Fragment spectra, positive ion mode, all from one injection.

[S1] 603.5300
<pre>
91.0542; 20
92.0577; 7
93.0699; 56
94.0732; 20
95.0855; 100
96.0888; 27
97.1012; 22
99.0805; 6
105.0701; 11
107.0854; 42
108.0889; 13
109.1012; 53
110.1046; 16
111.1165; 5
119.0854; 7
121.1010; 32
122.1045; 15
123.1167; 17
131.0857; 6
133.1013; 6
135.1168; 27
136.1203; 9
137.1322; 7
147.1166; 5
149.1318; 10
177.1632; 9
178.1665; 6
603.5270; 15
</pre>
Level 4: C39H71O4+. Elutes at 2934 s.
Annotated peaks: 91.0542: C7H7+ | 93.0699: C7H9+ | 95.0855: C7H11+ | 97.1012: C7H13+ | 99.0805: C6H11O+ | 105.0701: C8H9+ | 107.0854: C8H11+ | 109.1012: C8H13+ | 111.1165: C8H15+ | 119.0854: C9H11+ | 121.1010: C9H13+ | 123.1167: C9H15+ | 131.0857: C10H11+ | 133.1013: C10H13+ | 135.1168: C10H15+ | 137.1322: C10H17+ | 147.1166: C11H15+ | 149.1318: C11H17+ | 177.1632: C13H21+

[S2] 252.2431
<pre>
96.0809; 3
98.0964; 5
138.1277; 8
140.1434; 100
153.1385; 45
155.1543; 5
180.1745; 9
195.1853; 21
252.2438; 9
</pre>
C15H30N3+; most likely C15H29N3 as [M+H]+. No structure assigned. Estimated probability 0.98. Elutes at 2962 s.
Annotated peaks: 98.0964: C6H12N+ | 138.1277: C9H16N+ | 140.1434: C9H18N+ | 153.1385: C9H17N2+ loss of C6H13N | 155.1543: C9H19N2+ loss of C6H11N | 180.1745: C12H22N+ loss of C3H8N2 | 195.1853: C12H23N2+ loss of C3H7N | 252.2438: precursor

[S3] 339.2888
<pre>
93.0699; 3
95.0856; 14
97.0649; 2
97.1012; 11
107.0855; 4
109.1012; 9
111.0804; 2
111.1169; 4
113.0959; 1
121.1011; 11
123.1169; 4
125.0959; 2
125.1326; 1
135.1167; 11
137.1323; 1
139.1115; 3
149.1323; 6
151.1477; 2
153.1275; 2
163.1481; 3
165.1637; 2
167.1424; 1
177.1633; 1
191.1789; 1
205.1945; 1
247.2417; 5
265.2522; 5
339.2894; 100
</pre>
Ion formula C21H39O3+; adduct and structure open. Estimated probability 1.00. Elutes at 2962 s.
Annotated peaks: 93.0699: C7H9+ | 95.0856: C7H11+ | 97.0649: C6H9O+ | 97.1012: C7H13+ | 107.0855: C8H11+ | 109.1012: C8H13+ | 111.0804: C7H11O+ | 111.1169: C8H15+ | 113.0959: C7H13O+ | 121.1011: C9H13+ | 123.1169: C9H15+ | 125.0959: C8H13O+ | 125.1326: C9H17+ | 135.1167: C10H15+ | 137.1323: C10H17+ | 139.1115: C9H15O+ | 149.1323: C11H17+ | 151.1477: C11H19+ | 153.1275: C10H17O+ | 163.1481: C12H19+ | 165.1637: C12H21+ | 167.1424: C11H19O+ | 177.1633: C13H21+ | 191.1789: C14H23+ | 205.1945: C15H25+ | 247.2417: C18H31+ loss of C3H8O3 | 265.2522: C18H33O+ loss of C3H6O2 | 339.2894: precursor

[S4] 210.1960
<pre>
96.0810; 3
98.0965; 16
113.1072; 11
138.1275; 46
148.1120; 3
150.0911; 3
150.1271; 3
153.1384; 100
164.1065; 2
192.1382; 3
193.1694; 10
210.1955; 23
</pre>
C12H24N3+; most likely C12H23N3 as [M+H]+. No structure assigned. Estimated probability 0.85. Elutes at 2963 s.
Annotated peaks: 98.0965: C6H12N+ | 113.1072: C6H13N2+ loss of C6H11N | 138.1275: C9H16N+ loss of C3H8N2 | 153.1384: C9H17N2+ loss of C3H7N | 193.1694: C12H21N2+ loss of NH3 | 210.1955: precursor

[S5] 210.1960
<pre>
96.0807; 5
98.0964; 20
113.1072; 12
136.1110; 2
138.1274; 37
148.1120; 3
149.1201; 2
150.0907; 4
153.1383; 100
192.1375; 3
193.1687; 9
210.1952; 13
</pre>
C12H24N3+; most likely C12H23N3 as [M+H]+. No structure assigned. Estimated probability 0.85. Elutes at 3026 s.
Annotated peaks: 96.0807: C6H10N+ | 98.0964: C6H12N+ | 113.1072: C6H13N2+ loss of C6H11N | 138.1274: C9H16N+ loss of C3H8N2 | 153.1383: C9H17N2+ loss of C3H7N | 193.1687: C12H21N2+ loss of NH3 | 210.1952: precursor

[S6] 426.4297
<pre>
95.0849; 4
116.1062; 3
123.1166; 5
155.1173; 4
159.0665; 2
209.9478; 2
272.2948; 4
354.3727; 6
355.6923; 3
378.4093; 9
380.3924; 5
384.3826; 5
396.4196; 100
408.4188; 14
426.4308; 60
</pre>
C27H56NO2+; most likely C27H55NO2 as [M+H]+. No structure assigned. Estimated probability 0.94. Elutes at 3055 s.
Annotated peaks: 95.0849: C7H11+ | 123.1166: C9H15+ | 272.2948: C17H38NO+ | 354.3727: C23H48NO+ loss of C4H8O | 378.4093: C26H52N+ loss of CH4O2 | 384.3826: C24H50NO2+ loss of C3H6 | 396.4196: C26H54NO+ loss of CH2O | 408.4188: C27H54NO+ loss of H2O | 426.4308: precursor

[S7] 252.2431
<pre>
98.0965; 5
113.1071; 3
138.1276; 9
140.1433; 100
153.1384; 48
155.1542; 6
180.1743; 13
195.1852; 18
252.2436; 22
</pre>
C15H30N3+; most likely C15H29N3 as [M+H]+. No structure assigned. Estimated probability 0.98. Elutes at 3056 s.
Annotated peaks: 98.0965: C6H12N+ | 138.1276: C9H16N+ | 140.1433: C9H18N+ | 153.1384: C9H17N2+ loss of C6H13N | 155.1542: C9H19N2+ loss of C6H11N | 180.1743: C12H22N+ loss of C3H8N2 | 195.1852: C12H23N2+ loss of C3H7N | 252.2436: precursor

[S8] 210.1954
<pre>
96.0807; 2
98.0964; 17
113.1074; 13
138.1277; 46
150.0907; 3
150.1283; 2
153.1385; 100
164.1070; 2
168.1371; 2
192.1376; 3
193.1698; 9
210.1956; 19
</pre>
C12H24N3+; most likely C12H23N3 as [M+H]+. No structure assigned. Estimated probability 0.85. Elutes at 3088 s.
Annotated peaks: 98.0964: C6H12N+ | 113.1074: C6H13N2+ loss of C6H11N | 138.1277: C9H16N+ loss of C3H8N2 | 153.1385: C9H17N2+ loss of C3H7N | 193.1698: C12H21N2+ loss of NH3 | 210.1956: precursor

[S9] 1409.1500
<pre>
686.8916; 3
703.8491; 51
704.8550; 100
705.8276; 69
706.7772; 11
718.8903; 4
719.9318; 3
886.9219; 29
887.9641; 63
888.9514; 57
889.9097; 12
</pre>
No annotation. Elutes at 3092 s.

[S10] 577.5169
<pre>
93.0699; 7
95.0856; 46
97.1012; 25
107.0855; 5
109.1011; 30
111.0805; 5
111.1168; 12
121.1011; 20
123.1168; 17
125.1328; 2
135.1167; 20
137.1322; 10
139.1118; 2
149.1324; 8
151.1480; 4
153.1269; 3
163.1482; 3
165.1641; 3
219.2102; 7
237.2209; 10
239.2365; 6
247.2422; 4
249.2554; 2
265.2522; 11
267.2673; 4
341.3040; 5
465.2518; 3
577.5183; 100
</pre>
Ion formula C37H69O4+; adduct and structure open. Likely class: Glycerolipids. Estimated probability 1.00. Elutes at 3105 s.
Annotated peaks: 93.0699: C7H9+ | 95.0856: C7H11+ | 97.1012: C7H13+ | 107.0855: C8H11+ | 109.1011: C8H13+ | 111.0805: C7H11O+ | 111.1168: C8H15+ | 121.1011: C9H13+ | 123.1168: C9H15+ | 125.1328: C9H17+ | 135.1167: C10H15+ | 137.1322: C10H17+ | 149.1324: C11H17+ | 151.1480: C11H19+ | 153.1269: C10H17O+ | 163.1482: C12H19+ | 165.1641: C12H21+ | 219.2102: C16H27+ | 237.2209: C16H29O+ | 239.2365: C16H31O+ | 247.2422: C18H31+ | 265.2522: C18H33O+ | 267.2673: C18H35O+ | 341.3040: C21H41O3+ | 577.5183: precursor

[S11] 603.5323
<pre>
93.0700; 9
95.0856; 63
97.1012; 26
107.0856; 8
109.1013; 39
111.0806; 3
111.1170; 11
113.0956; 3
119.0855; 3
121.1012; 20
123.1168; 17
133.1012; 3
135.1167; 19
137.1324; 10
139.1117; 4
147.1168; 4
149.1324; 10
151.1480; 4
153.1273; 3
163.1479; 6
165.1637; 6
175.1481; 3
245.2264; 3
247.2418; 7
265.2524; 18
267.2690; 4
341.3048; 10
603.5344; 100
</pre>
C39H71O4+; most likely C39H72O5 as [M+H-H2O]+. No structure assigned. Likely class: Glycerolipids. Estimated probability 0.90. Elutes at 3118 s.
Annotated peaks: 93.0700: C7H9+ | 95.0856: C7H11+ | 97.1012: C7H13+ | 107.0856: C8H11+ | 109.1013: C8H13+ | 111.0806: C7H11O+ | 111.1170: C8H15+ | 113.0956: C7H13O+ | 119.0855: C9H11+ | 121.1012: C9H13+ | 123.1168: C9H15+ | 133.1012: C10H13+ | 135.1167: C10H15+ | 137.1324: C10H17+ | 139.1117: C9H15O+ | 147.1168: C11H15+ | 149.1324: C11H17+ | 151.1480: C11H19+ | 153.1273: C10H17O+ | 163.1479: C12H19+ | 165.1637: C12H21+ | 175.1481: C13H19+ | 245.2264: C18H29+ | 247.2418: C18H31+ | 265.2524: C18H33O+ | 267.2690: C18H35O+ | 341.3048: C21H41O3+ | 603.5344: precursor

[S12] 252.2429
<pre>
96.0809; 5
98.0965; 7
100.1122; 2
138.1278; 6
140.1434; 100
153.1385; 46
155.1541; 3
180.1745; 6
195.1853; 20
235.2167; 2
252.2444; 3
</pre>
C15H30N3+; most likely C15H29N3 as [M+H]+. No structure assigned. Estimated probability 0.98. Elutes at 3132 s.
Annotated peaks: 96.0809: C6H10N+ | 98.0965: C6H12N+ | 138.1278: C9H16N+ | 140.1434: C9H18N+ | 153.1385: C9H17N2+ loss of C6H13N | 180.1745: C12H22N+ loss of C3H8N2 | 195.1853: C12H23N2+ loss of C3H7N | 252.2444: precursor

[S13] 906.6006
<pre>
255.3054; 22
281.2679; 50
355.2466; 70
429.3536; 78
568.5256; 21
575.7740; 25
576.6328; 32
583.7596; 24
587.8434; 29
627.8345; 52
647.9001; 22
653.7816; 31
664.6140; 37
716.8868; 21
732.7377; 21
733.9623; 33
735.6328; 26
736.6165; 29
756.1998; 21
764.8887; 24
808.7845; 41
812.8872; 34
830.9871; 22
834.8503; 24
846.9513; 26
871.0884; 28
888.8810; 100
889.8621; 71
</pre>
No annotation. Elutes at 3158 s.

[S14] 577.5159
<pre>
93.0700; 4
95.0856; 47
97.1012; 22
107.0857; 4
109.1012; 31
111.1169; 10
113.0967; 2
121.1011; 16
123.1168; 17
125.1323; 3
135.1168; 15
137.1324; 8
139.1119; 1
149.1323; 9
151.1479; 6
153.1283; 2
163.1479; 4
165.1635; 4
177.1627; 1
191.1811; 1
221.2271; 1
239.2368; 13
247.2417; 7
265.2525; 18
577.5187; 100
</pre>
Ion formula C37H69O4+; adduct and structure open. Likely class: Glycerolipids. Estimated probability 1.00. Elutes at 3166 s.
Annotated peaks: 93.0700: C7H9+ | 95.0856: C7H11+ | 97.1012: C7H13+ | 107.0857: C8H11+ | 109.1012: C8H13+ | 111.1169: C8H15+ | 121.1011: C9H13+ | 123.1168: C9H15+ | 125.1323: C9H17+ | 135.1168: C10H15+ | 137.1324: C10H17+ | 149.1323: C11H17+ | 151.1479: C11H19+ | 163.1479: C12H19+ | 165.1635: C12H21+ | 239.2368: C16H31O+ | 247.2417: C18H31+ | 265.2525: C18H33O+ | 577.5187: precursor

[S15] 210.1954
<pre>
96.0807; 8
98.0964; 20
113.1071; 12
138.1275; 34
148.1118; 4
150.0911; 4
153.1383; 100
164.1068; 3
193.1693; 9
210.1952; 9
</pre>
C12H24N3+; most likely C12H23N3 as [M+H]+. No structure assigned. Estimated probability 0.85. Elutes at 3167 s.
Annotated peaks: 96.0807: C6H10N+ | 98.0964: C6H12N+ | 113.1071: C6H13N2+ loss of C6H11N | 138.1275: C9H16N+ loss of C3H8N2 | 153.1383: C9H17N2+ loss of C3H7N | 193.1693: C12H21N2+ loss of NH3 | 210.1952: precursor

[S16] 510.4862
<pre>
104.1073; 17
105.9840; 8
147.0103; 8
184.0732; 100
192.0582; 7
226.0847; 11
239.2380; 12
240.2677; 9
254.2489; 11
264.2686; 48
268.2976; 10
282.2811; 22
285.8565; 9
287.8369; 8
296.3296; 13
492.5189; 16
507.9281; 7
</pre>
Level 3: Cer 18:1;O2/14:0 | C32H63NO3 | [M+H]+. Elutes at 3194 s.
Annotated peaks: 239.2380: C16H31O+ | 240.2677: C16H34N+ | 254.2489: C16H32NO+ | 264.2686: C18H34N+ | 296.3296: C20H42N+

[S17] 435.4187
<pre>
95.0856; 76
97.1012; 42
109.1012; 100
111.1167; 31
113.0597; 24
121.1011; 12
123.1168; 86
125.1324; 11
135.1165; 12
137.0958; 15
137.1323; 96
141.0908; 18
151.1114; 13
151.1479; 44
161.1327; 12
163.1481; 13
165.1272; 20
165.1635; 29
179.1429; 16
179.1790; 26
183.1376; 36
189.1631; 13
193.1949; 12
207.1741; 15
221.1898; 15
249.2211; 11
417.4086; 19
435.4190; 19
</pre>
Ion formula C29H55O2+; adduct and structure open. Estimated probability 0.93. Elutes at 3208 s.
Annotated peaks: 95.0856: C7H11+ | 97.1012: C7H13+ | 109.1012: C8H13+ | 111.1167: C8H15+ | 113.0597: C6H9O2+ | 121.1011: C9H13+ | 123.1168: C9H15+ | 125.1324: C9H17+ | 135.1165: C10H15+ | 137.0958: C9H13O+ | 137.1323: C10H17+ | 141.0908: C8H13O2+ | 151.1114: C10H15O+ | 151.1479: C11H19+ | 161.1327: C12H17+ | 163.1481: C12H19+ | 165.1272: C11H17O+ | 165.1635: C12H21+ | 179.1429: C12H19O+ | 179.1790: C13H23+ | 183.1376: C11H19O2+ | 189.1631: C14H21+ | 193.1949: C14H25+ | 207.1741: C14H23O+ | 221.1898: C15H25O+ | 249.2211: C17H29O+ | 417.4086: C29H53O+ loss of H2O | 435.4190: precursor

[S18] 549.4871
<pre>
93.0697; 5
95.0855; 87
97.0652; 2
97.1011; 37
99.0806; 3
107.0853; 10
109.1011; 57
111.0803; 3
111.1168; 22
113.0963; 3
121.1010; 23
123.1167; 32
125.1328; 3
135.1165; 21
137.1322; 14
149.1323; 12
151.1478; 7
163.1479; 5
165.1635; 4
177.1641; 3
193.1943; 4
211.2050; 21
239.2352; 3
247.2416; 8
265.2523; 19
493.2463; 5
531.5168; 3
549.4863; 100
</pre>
C35H65O4+; most likely C35H66O5 as [M+H-H2O]+. No structure assigned. Likely class: Glycerolipids. Estimated probability 0.90. Elutes at 3210 s.
Annotated peaks: 93.0697: C7H9+ | 95.0855: C7H11+ | 97.1011: C7H13+ | 107.0853: C8H11+ | 109.1011: C8H13+ | 111.1168: C8H15+ | 121.1010: C9H13+ | 123.1167: C9H15+ | 135.1165: C10H15+ | 137.1322: C10H17+ | 149.1323: C11H17+ | 151.1478: C11H19+ | 163.1479: C12H19+ | 165.1635: C12H21+ | 193.1943: C14H25+ | 211.2050: C14H27O+ | 247.2416: C18H31+ | 265.2523: C18H33O+ | 549.4863: precursor

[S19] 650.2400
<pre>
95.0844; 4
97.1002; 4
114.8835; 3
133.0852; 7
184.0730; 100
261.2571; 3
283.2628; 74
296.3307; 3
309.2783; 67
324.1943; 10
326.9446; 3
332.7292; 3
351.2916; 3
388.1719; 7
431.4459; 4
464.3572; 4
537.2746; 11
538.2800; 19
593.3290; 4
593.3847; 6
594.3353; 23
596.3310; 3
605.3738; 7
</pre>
No annotation. Elutes at 3218 s.

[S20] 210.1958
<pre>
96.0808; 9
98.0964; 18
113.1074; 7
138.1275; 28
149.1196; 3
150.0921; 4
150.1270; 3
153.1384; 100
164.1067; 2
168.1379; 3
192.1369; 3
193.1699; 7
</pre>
C12H24N3+; most likely C12H23N3 as [M+H]+. No structure assigned. Estimated probability 0.85. Elutes at 3239 s.
Annotated peaks: 96.0808: C6H10N+ | 98.0964: C6H12N+ | 113.1074: C6H13N2+ loss of C6H11N | 138.1275: C9H16N+ loss of C3H8N2 | 153.1384: C9H17N2+ loss of C3H7N | 193.1699: C12H21N2+ loss of NH3

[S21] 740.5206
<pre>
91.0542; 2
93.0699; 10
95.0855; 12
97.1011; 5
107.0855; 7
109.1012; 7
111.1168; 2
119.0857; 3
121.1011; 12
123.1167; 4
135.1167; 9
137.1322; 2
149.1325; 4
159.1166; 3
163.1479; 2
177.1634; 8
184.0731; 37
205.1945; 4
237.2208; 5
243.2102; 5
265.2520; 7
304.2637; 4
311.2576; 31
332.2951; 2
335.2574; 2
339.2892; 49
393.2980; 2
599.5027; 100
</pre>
Ion formula C41H75NO8P+; adduct and structure open. Likely class: Glycerophospholipids. Estimated probability 1.00. Elutes at 3245 s.
Annotated peaks: 93.0699: C7H9+ | 95.0855: C7H11+ | 97.1011: C7H13+ | 107.0855: C8H11+ | 109.1012: C8H13+ | 121.1011: C9H13+ | 123.1167: C9H15+ | 135.1167: C10H15+ | 149.1325: C11H17+ | 177.1634: C13H21+ | 184.0731: C5H15NO4P+ | 237.2208: C16H29O+ | 243.2102: C18H27+ | 265.2520: C18H33O+ | 304.2637: C20H34NO+ | 311.2576: C19H35O3+ | 339.2892: C21H39O3+ | 599.5027: C39H67O4+

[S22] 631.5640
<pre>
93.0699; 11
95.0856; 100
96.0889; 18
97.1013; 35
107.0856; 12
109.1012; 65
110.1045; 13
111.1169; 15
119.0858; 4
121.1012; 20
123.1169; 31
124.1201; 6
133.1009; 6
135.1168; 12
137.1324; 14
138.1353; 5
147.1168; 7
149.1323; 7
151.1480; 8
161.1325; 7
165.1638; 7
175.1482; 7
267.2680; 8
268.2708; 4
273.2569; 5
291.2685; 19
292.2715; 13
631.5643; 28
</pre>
Ion formula probably C41H75O4+. Elutes at 3255 s.
Annotated peaks: 93.0699: C7H9+ | 95.0856: C7H11+ | 97.1013: C7H13+ | 107.0856: C8H11+ | 109.1012: C8H13+ | 111.1169: C8H15+ | 119.0858: C9H11+ | 121.1012: C9H13+ | 123.1169: C9H15+ | 133.1009: C10H13+ | 135.1168: C10H15+ | 137.1324: C10H17+ | 147.1168: C11H15+ | 149.1323: C11H17+ | 151.1480: C11H19+ | 161.1325: C12H17+ | 165.1638: C12H21+ | 175.1482: C13H19+ | 267.2680: C18H35O+ | 273.2569: C20H33+ | 291.2685: C20H35O+ | 631.5643: precursor

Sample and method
Species: Homo sapiens
Mass spectrometer: LTQ Orbitrap Velos
This injection: treatment: mock infection; method: lipidomics LC-MS/MS positive mode, HSS T3 column, LTQ Orbitrap Velos; time: 0 h; material: primary human airway epithelial cells
Title: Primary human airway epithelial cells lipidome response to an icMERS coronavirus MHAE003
